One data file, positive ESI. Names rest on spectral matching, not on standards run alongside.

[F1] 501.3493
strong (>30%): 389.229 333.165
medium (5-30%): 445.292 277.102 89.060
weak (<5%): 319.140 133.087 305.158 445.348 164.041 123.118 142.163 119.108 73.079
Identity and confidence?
Unknown. RT 12.6 min.

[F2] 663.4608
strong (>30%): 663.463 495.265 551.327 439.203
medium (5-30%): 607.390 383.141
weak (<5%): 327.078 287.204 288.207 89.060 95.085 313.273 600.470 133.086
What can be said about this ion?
No confident match or formula. RT 12.9 min.

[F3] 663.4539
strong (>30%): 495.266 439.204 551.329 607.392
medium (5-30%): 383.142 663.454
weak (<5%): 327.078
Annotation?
C42H63O4P, seen as [M+H]+. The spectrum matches Tris(2,4-di-tert-butylphenyl)phosphate, CC(C)(C)c1ccc(OP(=O)(Oc2ccc(C(C)(C)C)cc2C(C)(C)C)Oc2ccc(C(C)(C)C)cc2C(C)(C)C)c(C(C)(C)C)c1 (MSI level 2). RT 13.1 min.
Peak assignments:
663.454 C42H64O4P+ (precursor)
607.392 C38H56O4P+ loss of C4H8
551.329 C34H48O4P+
495.266 C30H40O4P+
439.204 C26H32O4P+
383.142 C22H24O4P+

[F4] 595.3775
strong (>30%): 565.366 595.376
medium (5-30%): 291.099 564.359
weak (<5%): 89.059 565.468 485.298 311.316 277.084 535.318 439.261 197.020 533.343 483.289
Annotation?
No confident match or formula. RT 13.5 min.

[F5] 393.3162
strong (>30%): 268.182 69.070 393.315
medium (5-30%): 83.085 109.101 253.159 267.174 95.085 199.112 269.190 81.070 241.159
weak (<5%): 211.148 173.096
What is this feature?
Ion formula C28H41O+; adduct and structure open. RT 13.7 min.
Peak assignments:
393.315 C28H41O+ (precursor)
269.190 C19H25O+
268.182 C19H24O+•
267.174 C19H23O+
253.159 C18H21O+
241.159 C17H21O+
211.148 C16H19+
199.112 C14H15O+
173.096 C12H13O+
109.101 C8H13+
95.085 C7H11+
83.085 C6H11+
81.070 C6H9+
69.070 C5H9+

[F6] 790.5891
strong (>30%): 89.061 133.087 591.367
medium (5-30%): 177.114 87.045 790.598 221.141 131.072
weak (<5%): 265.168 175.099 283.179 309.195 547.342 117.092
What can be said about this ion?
No confident match or formula. RT 12.5 min.

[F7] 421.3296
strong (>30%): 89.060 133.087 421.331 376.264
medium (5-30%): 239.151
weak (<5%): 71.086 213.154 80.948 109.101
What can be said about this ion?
No confident match or formula. RT 12.4 min.

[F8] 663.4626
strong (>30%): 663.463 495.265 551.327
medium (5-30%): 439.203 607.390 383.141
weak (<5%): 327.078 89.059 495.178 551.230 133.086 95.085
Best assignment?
No annotation. RT 12.6 min.

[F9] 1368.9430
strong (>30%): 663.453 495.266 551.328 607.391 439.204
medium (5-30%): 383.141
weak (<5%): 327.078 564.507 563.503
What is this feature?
Unassigned. RT 13.2 min.

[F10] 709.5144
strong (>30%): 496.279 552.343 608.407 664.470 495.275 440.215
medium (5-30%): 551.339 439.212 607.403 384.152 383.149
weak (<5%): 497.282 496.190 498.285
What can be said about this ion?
Unassigned. RT 13.1 min.

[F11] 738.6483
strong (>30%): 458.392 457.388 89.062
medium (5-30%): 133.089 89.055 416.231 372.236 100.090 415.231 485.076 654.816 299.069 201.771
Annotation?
No annotation. RT 12.7 min.

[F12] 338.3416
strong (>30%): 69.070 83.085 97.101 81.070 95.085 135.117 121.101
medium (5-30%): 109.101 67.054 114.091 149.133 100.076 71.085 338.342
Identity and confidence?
[M+H]+ of FA 22:1 amide, C22H43NO; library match, given at the level the spectrum supports. RT 12.4 min.
Peak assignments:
338.342 C22H44NO+ (precursor)
149.133 C11H17+
135.117 C10H15+
121.101 C9H13+
114.091 C6H12NO+
109.101 C8H13+
100.076 C5H10NO+
97.101 C7H13+
95.085 C7H11+
83.085 C6H11+
81.070 C6H9+
71.085 C5H11+
69.070 C5H9+
67.054 C5H7+

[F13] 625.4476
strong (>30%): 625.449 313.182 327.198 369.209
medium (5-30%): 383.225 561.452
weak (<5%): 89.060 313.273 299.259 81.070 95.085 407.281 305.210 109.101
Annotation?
Unknown. RT 12.5 min.

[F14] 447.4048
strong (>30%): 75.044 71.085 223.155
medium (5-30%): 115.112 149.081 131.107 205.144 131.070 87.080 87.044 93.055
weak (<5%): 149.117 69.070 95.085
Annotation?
Likely formula C26H54O5 ([M+H]+, ion C26H55O5+). RT 12.9 min.
Peak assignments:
223.155 C10H23O5+
205.144 C10H21O4+
149.117 C7H17O3+
149.081 C6H13O4+
131.107 C7H15O2+
131.070 C6H11O3+
115.112 C7H15O+
93.055 C3H9O3+
87.080 C5H11O+
87.044 C4H7O2+
75.044 C3H7O2+
71.085 C5H11+
69.070 C5H9+

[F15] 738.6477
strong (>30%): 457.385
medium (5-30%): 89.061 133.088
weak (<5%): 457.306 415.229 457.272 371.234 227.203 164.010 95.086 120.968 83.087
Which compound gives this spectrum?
Not annotated. RT 12.8 min.

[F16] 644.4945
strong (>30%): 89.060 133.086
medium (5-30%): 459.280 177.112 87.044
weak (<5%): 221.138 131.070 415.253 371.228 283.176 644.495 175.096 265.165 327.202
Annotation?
Likely formula C32H66O11 ([M+NH4]+, ion C32H70NO11+). RT 12.8 min.
Peak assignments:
644.495 C32H70NO11+ (precursor)
459.280 C20H43O11+
177.112 C8H17O4+
133.086 C6H13O3+
89.060 C4H9O2+
87.044 C4H7O2+
Ranked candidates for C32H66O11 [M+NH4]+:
CCCCCCCCCCCCOCCOCCOCCOCCOCCOCCOCCOCCOCCOCCO, p=0.37
CC(C)CC(C)CC(CC(C)C)OCCOCCOCCOCCOCCOCCOCCOCCOCCOCCO, p=0.06
CCCCCCCCCCC(C)OCCOCCOCCOCCOCCOCCOCCOCCOCCOCCO (in silico), p=0.04
not listed, p=0.53

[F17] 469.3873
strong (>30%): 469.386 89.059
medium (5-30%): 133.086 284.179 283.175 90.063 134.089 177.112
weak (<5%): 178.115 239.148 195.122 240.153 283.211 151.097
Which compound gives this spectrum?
Likely formula C26H54O5 ([M+Na]+, ion C26H54NaO5+). Another ion of the same compound would help confirm this. RT 12.9 min.

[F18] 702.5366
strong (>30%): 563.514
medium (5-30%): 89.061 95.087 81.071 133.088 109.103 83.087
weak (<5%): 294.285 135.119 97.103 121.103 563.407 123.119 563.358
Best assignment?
Not annotated. RT 12.9 min.

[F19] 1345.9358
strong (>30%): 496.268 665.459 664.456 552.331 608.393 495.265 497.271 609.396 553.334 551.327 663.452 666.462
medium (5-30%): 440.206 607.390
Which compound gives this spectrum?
No annotation. RT 13.2 min.

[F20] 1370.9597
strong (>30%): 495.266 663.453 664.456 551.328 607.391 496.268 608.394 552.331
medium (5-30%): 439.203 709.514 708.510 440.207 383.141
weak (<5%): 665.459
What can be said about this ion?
Not annotated. RT 13.1 min.

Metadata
Sample origin: Streptomyces coelicolor
Mass spectrometer: Orbitrap ID-X
Sample: method: Orbitrap ID-X LC-MS/MS; extract: butanol
Data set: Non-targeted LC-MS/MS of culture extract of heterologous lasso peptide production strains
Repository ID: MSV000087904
